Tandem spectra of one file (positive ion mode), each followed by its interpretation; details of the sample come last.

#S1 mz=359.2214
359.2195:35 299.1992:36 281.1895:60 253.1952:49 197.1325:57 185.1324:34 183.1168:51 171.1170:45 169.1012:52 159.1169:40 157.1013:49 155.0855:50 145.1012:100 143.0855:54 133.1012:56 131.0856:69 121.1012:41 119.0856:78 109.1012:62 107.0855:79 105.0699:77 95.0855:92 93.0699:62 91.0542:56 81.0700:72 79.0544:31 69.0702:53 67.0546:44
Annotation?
Ion formula C22H31O4+; adduct and structure open. Observed at 4.0 min.

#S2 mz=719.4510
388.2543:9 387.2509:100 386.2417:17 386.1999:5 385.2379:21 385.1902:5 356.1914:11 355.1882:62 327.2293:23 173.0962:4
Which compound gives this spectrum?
No confident match or formula. Observed at 4.0 min.

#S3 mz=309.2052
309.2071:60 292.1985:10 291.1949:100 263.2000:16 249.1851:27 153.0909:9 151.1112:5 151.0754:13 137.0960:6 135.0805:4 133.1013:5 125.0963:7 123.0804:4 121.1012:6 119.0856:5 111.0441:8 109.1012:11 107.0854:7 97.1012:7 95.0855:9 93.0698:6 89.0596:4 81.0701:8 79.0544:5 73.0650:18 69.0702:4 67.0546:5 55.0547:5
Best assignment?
Ion formula C18H29O4+; adduct and structure open. Observed at 4.3 min.

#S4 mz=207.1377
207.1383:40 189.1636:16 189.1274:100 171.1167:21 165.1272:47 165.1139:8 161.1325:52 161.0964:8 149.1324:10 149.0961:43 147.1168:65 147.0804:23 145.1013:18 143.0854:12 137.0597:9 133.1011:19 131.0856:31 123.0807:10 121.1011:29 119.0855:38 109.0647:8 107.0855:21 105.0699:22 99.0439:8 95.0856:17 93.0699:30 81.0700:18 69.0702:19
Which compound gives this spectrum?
Ion formula C13H19O2+; adduct and structure open. Observed at 4.6 min.

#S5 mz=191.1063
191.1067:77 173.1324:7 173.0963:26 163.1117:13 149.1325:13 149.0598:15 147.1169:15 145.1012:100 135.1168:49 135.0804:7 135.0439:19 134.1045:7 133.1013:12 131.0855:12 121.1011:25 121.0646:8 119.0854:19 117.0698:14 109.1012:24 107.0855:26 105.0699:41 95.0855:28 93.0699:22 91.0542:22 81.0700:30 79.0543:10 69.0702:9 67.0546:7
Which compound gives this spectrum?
Ion formula C12H15O2+; adduct and structure open. Observed at 4.6 min.

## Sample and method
Source given for the study: environmental samples
MS platform: Q Exactive
Preparation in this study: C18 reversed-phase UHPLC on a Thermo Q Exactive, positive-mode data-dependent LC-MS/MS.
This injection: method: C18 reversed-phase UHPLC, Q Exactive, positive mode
Study: EMP 500 Metabolomics
